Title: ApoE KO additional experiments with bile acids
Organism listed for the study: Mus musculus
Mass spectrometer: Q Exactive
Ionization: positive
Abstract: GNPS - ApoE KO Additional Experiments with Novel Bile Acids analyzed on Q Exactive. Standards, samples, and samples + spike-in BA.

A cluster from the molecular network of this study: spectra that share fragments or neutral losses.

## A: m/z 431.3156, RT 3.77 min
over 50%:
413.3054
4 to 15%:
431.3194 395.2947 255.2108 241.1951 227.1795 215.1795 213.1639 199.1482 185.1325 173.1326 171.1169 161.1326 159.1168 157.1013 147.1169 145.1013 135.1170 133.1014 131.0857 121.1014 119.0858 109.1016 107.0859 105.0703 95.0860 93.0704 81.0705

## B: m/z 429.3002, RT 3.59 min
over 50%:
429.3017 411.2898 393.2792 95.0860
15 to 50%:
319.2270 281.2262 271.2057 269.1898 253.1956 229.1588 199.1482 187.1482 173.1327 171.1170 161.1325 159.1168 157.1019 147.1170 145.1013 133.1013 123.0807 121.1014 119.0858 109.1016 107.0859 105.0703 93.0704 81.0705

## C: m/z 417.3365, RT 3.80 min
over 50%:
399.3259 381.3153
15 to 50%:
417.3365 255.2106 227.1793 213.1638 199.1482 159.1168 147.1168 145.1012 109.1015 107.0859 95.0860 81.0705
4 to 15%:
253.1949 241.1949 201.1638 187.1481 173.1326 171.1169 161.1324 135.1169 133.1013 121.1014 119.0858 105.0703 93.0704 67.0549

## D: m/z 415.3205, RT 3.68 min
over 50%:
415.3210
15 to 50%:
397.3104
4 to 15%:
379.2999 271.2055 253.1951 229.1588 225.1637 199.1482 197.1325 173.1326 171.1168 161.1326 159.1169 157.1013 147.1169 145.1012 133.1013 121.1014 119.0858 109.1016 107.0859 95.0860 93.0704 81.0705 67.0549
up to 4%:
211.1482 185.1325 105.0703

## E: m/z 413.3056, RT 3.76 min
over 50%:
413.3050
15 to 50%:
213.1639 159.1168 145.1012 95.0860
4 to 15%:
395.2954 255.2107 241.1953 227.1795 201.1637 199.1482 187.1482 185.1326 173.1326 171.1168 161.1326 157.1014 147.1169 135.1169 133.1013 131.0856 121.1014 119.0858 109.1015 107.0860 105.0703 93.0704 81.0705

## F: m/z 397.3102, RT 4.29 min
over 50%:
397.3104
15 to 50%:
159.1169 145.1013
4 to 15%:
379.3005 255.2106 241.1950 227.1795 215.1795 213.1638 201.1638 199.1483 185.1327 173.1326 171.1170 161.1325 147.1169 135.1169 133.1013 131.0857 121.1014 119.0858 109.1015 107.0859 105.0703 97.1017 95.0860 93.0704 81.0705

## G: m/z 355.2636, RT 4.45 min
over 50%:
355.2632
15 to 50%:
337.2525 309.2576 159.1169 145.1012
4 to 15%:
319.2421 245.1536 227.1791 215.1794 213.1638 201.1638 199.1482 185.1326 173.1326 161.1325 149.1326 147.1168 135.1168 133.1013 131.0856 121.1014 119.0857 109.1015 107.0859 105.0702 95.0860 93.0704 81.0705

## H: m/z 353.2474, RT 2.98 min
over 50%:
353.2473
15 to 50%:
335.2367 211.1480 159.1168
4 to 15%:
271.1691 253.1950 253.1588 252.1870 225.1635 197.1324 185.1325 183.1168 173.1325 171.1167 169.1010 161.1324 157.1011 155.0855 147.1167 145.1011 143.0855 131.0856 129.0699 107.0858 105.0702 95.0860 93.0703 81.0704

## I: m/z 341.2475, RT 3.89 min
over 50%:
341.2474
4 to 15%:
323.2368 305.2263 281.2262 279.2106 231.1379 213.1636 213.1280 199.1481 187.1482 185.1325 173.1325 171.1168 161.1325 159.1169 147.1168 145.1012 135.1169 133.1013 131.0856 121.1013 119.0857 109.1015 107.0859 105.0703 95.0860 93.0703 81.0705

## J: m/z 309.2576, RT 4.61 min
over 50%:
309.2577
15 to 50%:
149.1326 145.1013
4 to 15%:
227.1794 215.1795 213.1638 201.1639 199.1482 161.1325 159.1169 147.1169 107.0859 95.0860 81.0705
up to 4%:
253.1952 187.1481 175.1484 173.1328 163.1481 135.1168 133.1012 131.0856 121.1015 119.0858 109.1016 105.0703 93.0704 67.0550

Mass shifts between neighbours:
C to A: +13.9791, +O -H2
E to A: +18.0100, +H2O
D to C: +2.0160, +H2
F to E: +15.9954, +O
G to E: +58.0420, +C3H6O
J to E: +104.0480, +C4H8O3
E to B: +15.9946, +O
H to D: +62.0731, +C3H10O
I to F: +56.0627, +C4H8

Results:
A: Level 2: C27H46O6 | [M+H-2H2O]+ | CC(CCCC(CO)C(=O)O)C1CCC2C3C(O)CC4CC(O)CCC4(C)C3CC(O)C12C
C: The ion is C27H45O3+. Class: Steroids and steroid derivatives.
E: The ion is C27H41O3+. Class: Steroids and steroid derivatives.
D: The ion is C27H43O3+. Class: Steroids and steroid derivatives.
F: The ion is C27H41O2+. Class: Steroids and steroid derivatives.
G: The ion is C24H35O2+. Class: Steroids and steroid derivatives. May be an in-source fragment.
J: The ion is C23H33+. May be an in-source fragment.
B: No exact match. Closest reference: 3-Dehydrocholic acid, CC(CCC(=O)O)C1CCC2C3C(O)CC4CC(=O)CCC4(C)C3CC(O)C12C ([M+H-2H2O]+ 371.2581), shifted by +58.0419 (+C3H6O). That gives C27H41O4+. The formula is firmer than the structure.
H: The ion is C24H33O2+. Class: Steroids and steroid derivatives. May be an in-source fragment.
I: Likely formula C23H36O4 ([M+H-2H2O]+, ion C23H33O2+). Class: Steroids and steroid derivatives.
